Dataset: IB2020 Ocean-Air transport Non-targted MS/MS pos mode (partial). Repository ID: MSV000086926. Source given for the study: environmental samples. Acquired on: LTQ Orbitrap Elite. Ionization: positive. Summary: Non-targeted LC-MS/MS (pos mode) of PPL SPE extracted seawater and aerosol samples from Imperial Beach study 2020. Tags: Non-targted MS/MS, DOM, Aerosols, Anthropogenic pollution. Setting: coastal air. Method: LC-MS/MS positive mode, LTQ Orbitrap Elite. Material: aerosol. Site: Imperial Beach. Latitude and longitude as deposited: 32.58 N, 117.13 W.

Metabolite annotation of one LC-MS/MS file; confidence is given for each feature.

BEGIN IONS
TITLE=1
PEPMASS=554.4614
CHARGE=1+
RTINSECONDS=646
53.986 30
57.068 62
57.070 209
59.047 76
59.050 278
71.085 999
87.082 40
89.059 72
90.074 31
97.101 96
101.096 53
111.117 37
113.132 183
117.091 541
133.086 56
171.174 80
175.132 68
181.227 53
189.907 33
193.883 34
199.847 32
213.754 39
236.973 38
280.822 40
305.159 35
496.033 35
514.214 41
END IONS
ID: C29H64NO8+; most likely C29H60O8 as [M+NH4]+. No structure assigned. Confidence 0.96.
Peak assignments: m/z 57.070 C4H9+ | m/z 59.050 C3H7O+ | m/z 71.085 C5H11+ | m/z 97.101 C7H13+ | m/z 101.096 C6H13O+ | m/z 113.132 C8H17+ | m/z 117.091 C6H13O2+ | m/z 171.174 C11H23O+ | m/z 175.132 C9H19O3+
Chance of each structure for C29H60O8 [M+NH4]+: CCCCCCCCOCC(C)OCC(C)OCC(C)OCC(C)OCC(C)OCC(C)OCC(C)O (in silico) 15% | CCCCC(CC)COCC(C)OCC(C)OCC(C)OCC(C)OCC(C)OCC(C)OCC(C)O (in silico) 3% | none of these 82%

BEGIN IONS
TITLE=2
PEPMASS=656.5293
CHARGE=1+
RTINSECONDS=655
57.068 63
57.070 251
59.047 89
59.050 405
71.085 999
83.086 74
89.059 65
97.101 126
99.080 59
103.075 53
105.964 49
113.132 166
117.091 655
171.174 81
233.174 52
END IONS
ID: C34H74NO10+; most likely C34H70O10 as [M+NH4]+. No structure assigned. Likely class: Organooxygen compounds. Confidence 0.95.
Peak assignments: m/z 57.070 C4H9+ | m/z 59.050 C3H7O+ | m/z 71.085 C5H11+ | m/z 83.086 C6H11+ | m/z 97.101 C7H13+ | m/z 99.080 C6H11O+ | m/z 103.075 C5H11O2+ | m/z 113.132 C8H17+ | m/z 117.091 C6H13O2+ | m/z 171.174 C11H23O+ | m/z 233.174 C12H25O4+

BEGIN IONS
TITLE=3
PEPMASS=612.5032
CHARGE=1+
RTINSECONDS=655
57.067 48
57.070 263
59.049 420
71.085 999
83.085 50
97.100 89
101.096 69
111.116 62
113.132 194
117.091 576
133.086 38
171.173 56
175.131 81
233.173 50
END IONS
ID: C32H70NO9+; most likely C32H66O9 as [M+NH4]+. No structure assigned. Confidence 0.97.
Peak assignments: m/z 57.070 C4H9+ | m/z 59.049 C3H7O+ | m/z 71.085 C5H11+ | m/z 83.085 C6H11+ | m/z 97.100 C7H13+ | m/z 101.096 C6H13O+ | m/z 111.116 C8H15+ | m/z 113.132 C8H17+ | m/z 117.091 C6H13O2+ | m/z 171.173 C11H23O+ | m/z 175.131 C9H19O3+ | m/z 233.173 C12H25O4+
Chance of each structure for C32H66O9 [M+NH4]+: CCCCCCCCOCC(C)OCC(C)OCC(C)OCC(C)OCC(C)OCC(C)OCC(C)OCC(C)O (in silico) 11% | CCCCC(CC)COCC(C)OCC(C)OCC(C)OCC(C)OCC(C)OCC(C)OCC(C)OCC(C)O (in silico) 5% | none of these 84%

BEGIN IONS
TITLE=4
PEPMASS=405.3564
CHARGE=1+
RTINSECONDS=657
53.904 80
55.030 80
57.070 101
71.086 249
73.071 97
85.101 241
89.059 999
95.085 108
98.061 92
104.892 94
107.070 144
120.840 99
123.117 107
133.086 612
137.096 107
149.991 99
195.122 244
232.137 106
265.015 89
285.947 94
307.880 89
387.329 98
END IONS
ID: C23H49O5+; most likely C23H48O5 as [M+H]+. No structure assigned. Confidence 0.91.
Peak assignments: m/z 57.070 C4H9+ | m/z 71.086 C5H11+ | m/z 85.101 C6H13+ | m/z 95.085 C7H11+ | m/z 107.070 C4H11O3+ | m/z 123.117 C9H15+ | m/z 137.096 C9H13O+ | m/z 195.122 C8H19O5+
Chance of each structure for C23H48O5 [M+H]+: 2-[2-[2-(2-pentadecoxyethoxy)ethoxy]ethoxy]ethanol, CCCCCCCCCCCCCCCOCCOCCOCCOCCO 30% | CC(C)CCCC(C)CCCC(C)CCOCCOCCOCCOCCO 4% | none of these 66%

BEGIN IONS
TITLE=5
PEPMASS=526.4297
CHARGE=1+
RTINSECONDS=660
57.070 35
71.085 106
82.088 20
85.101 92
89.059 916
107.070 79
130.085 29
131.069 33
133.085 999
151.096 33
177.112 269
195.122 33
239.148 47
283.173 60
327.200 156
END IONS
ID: C27H60NO8+; most likely C27H56O8 as [M+NH4]+. No structure assigned. Confidence 0.97.
Peak assignments: m/z 71.085 C5H11+ | m/z 85.101 C6H13+ | m/z 107.070 C4H11O3+ | m/z 239.148 C10H23O6+ | m/z 283.173 C12H27O7+ | m/z 327.200 C14H31O8+
Chance of each structure for C27H56O8 [M+NH4]+: CCCCCCCCCCCCCOCCOCCOCCOCCOCCOCCOCCO 19% | CCCCCCCCCCCC(C)OCCOCCOCCOCCOCCOCCOCCO (in silico) 10% | none of these 71%

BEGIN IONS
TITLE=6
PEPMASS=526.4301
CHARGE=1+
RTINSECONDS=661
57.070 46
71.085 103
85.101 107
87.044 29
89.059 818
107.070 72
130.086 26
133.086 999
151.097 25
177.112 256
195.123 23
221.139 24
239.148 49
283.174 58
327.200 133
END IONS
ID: C27H60NO8+; most likely C27H56O8 as [M+NH4]+. No structure assigned. Confidence 0.98.
Peak assignments: m/z 57.070 C4H9+ | m/z 71.085 C5H11+ | m/z 85.101 C6H13+ | m/z 107.070 C4H11O3+ | m/z 239.148 C10H23O6+ | m/z 283.174 C12H27O7+ | m/z 327.200 C14H31O8+
Chance of each structure for C27H56O8 [M+NH4]+: CCCCCCCCCCCCCOCCOCCOCCOCCOCCOCCOCCO 19% | CCCCCCCCCCCC(C)OCCOCCOCCOCCOCCOCCOCCO (in silico) 10% | none of these 71%

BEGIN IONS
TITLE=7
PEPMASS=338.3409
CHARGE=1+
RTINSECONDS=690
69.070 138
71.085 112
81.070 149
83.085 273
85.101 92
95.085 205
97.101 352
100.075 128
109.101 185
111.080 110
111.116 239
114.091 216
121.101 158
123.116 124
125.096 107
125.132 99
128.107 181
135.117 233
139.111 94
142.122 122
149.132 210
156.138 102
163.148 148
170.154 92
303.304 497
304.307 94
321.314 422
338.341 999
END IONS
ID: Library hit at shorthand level: FA 22:1 amide | C22H43NO | [M+H]+.
Peak assignments: m/z 81.070 C6H9+ | m/z 83.085 C6H11+ | m/z 85.101 C6H13+ | m/z 95.085 C7H11+ | m/z 97.101 C7H13+ | m/z 100.075 C5H10NO+ | m/z 109.101 C8H13+ | m/z 111.080 C7H11O+ | m/z 111.116 C8H15+ | m/z 114.091 C6H12NO+ | m/z 121.101 C9H13+ | m/z 123.116 C9H15+ | m/z 125.096 C8H13O+ | m/z 125.132 C9H17+ | m/z 128.107 C7H14NO+ | m/z 135.117 C10H15+ | m/z 139.111 C9H15O+ | m/z 142.122 C8H16NO+ | m/z 149.132 C11H17+ | m/z 156.138 C9H18NO+ | m/z 163.148 C12H19+ | m/z 170.154 C10H20NO+ | m/z 303.304 C22H39+ (H2O + NH3 lost) | m/z 321.314 C22H41O+ (NH3 lost) | m/z 338.341 C22H44NO+ precursor

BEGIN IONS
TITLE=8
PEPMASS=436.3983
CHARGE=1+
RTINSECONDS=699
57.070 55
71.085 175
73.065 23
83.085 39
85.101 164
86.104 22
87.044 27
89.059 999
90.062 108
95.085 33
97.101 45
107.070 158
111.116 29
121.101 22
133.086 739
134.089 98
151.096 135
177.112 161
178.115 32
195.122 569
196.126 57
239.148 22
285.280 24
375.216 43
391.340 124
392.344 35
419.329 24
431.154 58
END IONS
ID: C24H54NO5+; most likely C24H50O5 as [M+NH4]+. No structure assigned. Confidence 0.97.
Peak assignments: m/z 57.070 C4H9+ | m/z 71.085 C5H11+ | m/z 85.101 C6H13+ | m/z 97.101 C7H13+ | m/z 107.070 C4H11O3+ | m/z 151.096 C6H15O4+ | m/z 195.122 C8H19O5+ | m/z 391.340 C22H47O5+ (C2H7N lost)
Chance of each structure for C24H50O5 [M+NH4]+: 2-[2-[2-(2-hexadecoxyethoxy)ethoxy]ethoxy]ethanol, CCCCCCCCCCCCCCCCOCCOCCOCCOCCO 52% | none of these 48%

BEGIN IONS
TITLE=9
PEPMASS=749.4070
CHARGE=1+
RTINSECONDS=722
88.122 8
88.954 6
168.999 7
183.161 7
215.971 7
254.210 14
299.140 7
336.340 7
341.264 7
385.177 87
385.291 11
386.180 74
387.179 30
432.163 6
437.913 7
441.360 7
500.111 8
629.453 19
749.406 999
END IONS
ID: Unassigned.

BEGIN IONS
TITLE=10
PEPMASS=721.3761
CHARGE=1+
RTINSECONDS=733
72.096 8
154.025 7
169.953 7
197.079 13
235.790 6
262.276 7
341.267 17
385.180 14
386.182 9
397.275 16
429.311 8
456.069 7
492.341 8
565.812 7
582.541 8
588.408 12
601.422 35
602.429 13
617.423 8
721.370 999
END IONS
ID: Unknown.

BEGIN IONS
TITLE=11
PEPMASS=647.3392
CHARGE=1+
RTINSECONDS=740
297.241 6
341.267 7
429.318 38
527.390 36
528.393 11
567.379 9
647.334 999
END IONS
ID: Unassigned.

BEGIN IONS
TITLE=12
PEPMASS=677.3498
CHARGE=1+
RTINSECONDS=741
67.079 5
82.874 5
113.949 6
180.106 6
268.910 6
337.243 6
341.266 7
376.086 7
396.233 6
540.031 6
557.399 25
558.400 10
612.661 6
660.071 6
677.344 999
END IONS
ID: No annotation.

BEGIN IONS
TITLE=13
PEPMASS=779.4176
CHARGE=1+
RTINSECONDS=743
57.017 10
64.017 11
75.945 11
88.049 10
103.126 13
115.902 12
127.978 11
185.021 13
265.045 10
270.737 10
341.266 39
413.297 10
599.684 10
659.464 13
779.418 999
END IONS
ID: Unassigned.

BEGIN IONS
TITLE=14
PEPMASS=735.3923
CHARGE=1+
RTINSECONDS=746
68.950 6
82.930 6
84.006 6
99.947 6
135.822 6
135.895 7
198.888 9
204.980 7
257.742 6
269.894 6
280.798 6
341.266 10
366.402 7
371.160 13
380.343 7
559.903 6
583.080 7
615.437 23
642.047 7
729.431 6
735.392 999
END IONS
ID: Unknown.

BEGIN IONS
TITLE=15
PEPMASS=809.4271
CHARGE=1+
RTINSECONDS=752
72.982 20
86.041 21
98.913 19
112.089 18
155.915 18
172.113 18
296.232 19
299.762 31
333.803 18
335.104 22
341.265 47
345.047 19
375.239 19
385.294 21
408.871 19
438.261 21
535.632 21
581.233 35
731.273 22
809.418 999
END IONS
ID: No annotation.

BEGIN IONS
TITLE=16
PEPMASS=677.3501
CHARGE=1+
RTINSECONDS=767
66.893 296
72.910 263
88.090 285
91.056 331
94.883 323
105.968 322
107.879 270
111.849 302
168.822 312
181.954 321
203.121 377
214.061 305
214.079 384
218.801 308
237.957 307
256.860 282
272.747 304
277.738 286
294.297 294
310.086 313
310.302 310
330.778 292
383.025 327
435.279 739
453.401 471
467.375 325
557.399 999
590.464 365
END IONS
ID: No confident match or formula.

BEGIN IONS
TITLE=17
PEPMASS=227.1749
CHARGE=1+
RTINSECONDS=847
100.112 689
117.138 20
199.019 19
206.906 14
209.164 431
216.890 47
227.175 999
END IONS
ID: Ion formula C12H23N2O2+; adduct and structure open. Confidence 1.00.
Peak assignments: m/z 100.112 C6H14N+ | m/z 209.164 C12H21N2O+ (H2O lost) | m/z 227.175 C12H23N2O2+ precursor

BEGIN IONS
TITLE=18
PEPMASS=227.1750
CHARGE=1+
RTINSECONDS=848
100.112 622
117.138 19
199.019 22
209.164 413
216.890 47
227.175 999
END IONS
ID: Ion formula C12H23N2O2+; adduct and structure open. Confidence 1.00.
Peak assignments: m/z 100.112 C6H14N+ | m/z 209.164 C12H21N2O+ (H2O lost) | m/z 227.175 C12H23N2O2+ precursor

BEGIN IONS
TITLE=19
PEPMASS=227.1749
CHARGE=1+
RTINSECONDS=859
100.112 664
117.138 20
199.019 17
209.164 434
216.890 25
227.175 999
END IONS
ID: Ion formula C12H23N2O2+; adduct and structure open. Confidence 1.00.
Peak assignments: m/z 100.112 C6H14N+ | m/z 209.164 C12H21N2O+ (H2O lost) | m/z 227.175 C12H23N2O2+ precursor

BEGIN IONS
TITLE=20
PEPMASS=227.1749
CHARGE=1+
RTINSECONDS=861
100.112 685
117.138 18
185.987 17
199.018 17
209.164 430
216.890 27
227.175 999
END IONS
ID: Ion formula C12H23N2O2+; adduct and structure open. Confidence 1.00.
Peak assignments: m/z 100.112 C6H14N+ | m/z 209.164 C12H21N2O+ (H2O lost) | m/z 227.175 C12H23N2O2+ precursor

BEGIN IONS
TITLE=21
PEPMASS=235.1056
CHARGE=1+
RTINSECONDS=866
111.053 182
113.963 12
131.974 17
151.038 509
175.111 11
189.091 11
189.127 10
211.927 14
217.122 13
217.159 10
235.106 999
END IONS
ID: Unassigned.

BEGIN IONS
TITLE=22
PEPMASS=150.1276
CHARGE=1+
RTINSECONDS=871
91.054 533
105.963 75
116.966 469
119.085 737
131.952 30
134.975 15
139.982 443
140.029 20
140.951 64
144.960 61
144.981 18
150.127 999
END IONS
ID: Ion formula C10H16N+; adduct and structure open. Confidence 1.00.
Peak assignments: m/z 91.054 C7H7+ (C3H9N lost) | m/z 119.085 C9H11+ (CH5N lost) | m/z 150.127 C10H16N+ precursor
